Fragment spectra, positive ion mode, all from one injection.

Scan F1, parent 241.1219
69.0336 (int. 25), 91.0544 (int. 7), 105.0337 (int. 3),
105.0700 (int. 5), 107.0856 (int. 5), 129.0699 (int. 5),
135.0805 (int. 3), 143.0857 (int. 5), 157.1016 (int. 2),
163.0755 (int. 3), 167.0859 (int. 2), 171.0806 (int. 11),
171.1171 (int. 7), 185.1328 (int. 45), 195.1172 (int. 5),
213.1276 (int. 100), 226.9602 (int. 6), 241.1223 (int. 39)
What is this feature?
The ion is C16H17O2+. (p = 1.00). It comes off at 164 s.

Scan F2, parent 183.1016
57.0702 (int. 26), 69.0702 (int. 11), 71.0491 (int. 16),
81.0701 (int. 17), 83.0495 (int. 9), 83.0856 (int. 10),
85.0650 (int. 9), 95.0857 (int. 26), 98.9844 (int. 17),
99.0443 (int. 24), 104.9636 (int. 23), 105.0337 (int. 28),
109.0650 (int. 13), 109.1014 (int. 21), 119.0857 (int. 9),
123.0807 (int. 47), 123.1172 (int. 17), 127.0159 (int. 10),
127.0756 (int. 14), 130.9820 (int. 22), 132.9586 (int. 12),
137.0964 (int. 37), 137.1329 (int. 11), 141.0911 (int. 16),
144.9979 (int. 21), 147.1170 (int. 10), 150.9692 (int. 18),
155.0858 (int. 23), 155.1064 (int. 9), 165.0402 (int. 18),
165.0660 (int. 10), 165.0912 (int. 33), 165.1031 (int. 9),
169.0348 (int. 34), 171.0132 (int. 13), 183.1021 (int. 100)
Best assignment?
The ion is C10H15O3+. (p = 1.00). It comes off at 167 s.
Candidates for C10H14O3 [M+H]+, with the chance of each: 8-methyl-3,7-dioxatricyclo[6.3.0.02,6]undecan-4-one, CC12CCCC1C1OC(=O)CC1O2: 14% | not listed: 86%

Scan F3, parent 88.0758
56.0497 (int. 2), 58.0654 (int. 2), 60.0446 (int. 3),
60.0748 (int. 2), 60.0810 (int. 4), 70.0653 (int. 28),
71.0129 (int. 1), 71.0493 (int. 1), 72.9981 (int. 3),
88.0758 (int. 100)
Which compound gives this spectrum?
C4H10NO+; most likely C4H9NO as [M+H]+. No structure assigned. (p = 1.00). It comes off at 168 s.
Candidates for C4H9NO [M+H]+, with the chance of each: 2-(1-Aziridinyl)ethanol, OCCN1CC1: 16% | butanal oxime, CCCC=NO: 3% | N-propylformamide, CCCNC=O: 3% | not listed: 78%

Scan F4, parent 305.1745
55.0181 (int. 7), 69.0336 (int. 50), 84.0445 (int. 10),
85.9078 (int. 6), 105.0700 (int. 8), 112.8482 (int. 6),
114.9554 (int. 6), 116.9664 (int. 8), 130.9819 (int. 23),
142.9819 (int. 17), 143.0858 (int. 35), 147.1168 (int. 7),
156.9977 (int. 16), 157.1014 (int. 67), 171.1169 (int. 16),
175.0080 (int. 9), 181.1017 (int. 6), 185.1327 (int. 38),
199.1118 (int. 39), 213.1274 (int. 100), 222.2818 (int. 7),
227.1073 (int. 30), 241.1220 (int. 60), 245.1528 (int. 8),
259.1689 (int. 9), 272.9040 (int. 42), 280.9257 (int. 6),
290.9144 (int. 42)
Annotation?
The ion is C18H25O4+. (p = 0.99). It comes off at 169 s.

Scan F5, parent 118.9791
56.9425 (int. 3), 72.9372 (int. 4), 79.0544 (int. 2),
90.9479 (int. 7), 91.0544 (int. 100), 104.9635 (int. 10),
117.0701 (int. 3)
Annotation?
Unassigned. It comes off at 170 s.

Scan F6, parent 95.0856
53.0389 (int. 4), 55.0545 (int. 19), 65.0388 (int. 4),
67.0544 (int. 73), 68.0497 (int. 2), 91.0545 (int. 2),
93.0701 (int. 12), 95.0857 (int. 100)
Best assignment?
The ion is C7H11+. (p = 1.00). It comes off at 174 s.

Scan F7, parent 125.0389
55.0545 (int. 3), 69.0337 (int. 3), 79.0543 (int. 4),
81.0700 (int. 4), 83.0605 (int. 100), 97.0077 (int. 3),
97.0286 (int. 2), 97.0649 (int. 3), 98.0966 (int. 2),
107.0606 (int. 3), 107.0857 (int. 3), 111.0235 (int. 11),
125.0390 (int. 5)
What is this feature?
Unknown. It comes off at 175 s.

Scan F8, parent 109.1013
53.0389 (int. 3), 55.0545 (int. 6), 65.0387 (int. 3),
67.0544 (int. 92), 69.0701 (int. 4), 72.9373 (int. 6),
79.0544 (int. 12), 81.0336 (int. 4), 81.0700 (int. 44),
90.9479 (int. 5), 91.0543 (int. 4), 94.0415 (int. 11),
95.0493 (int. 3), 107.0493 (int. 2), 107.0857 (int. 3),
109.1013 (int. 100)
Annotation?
The ion is C8H13+. (p = 1.00). It comes off at 175 s.

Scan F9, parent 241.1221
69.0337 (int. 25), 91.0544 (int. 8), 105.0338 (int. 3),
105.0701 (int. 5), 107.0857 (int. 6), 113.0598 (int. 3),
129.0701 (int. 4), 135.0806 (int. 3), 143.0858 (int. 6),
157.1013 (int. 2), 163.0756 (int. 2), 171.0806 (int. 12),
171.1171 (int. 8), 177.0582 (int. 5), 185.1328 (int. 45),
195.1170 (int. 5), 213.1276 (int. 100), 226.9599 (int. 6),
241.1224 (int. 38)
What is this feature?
The ion is C16H17O2+. (p = 1.00). It comes off at 175 s.

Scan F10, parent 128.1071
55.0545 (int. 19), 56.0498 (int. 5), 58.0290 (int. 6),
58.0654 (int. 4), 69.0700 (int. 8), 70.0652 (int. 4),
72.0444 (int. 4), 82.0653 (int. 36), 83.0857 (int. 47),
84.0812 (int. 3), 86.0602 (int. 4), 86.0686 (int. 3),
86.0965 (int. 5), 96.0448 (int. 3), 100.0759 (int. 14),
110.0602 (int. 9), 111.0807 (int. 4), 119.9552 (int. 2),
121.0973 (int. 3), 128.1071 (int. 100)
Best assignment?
The ion is C7H14NO+. (p = 1.00). It comes off at 177 s.

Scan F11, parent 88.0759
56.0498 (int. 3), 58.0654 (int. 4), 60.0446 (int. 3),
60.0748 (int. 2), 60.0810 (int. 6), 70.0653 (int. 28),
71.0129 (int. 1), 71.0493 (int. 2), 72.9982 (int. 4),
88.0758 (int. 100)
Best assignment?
C4H10NO+; most likely C4H9NO as [M+H]+. No structure assigned. (p = 1.00). It comes off at 179 s.
Candidates for C4H9NO [M+H]+, with the chance of each: 2-(1-Aziridinyl)ethanol, OCCN1CC1: 16% | butanal oxime, CCCC=NO: 3% | N-propylformamide, CCCNC=O: 3% | not listed: 78%

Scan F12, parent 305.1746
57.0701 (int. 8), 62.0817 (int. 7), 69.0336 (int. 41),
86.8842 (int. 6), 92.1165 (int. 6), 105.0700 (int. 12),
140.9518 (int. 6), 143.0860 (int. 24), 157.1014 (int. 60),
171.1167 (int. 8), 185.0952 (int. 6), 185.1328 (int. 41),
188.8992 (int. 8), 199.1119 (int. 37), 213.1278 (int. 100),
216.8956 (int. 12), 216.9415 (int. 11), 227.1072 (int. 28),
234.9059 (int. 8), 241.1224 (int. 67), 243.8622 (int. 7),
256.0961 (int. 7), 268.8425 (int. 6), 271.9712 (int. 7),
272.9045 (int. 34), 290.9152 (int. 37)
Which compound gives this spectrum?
The ion is C18H25O4+. (p = 0.99). It comes off at 179 s.

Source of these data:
Instrument: Q Exactive HF
Extract: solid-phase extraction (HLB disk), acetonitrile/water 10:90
Material: river surface water
Setting: river, Luxembourg monitoring
Method: LC-HRMS Q Exactive HF, positive mode
Dataset: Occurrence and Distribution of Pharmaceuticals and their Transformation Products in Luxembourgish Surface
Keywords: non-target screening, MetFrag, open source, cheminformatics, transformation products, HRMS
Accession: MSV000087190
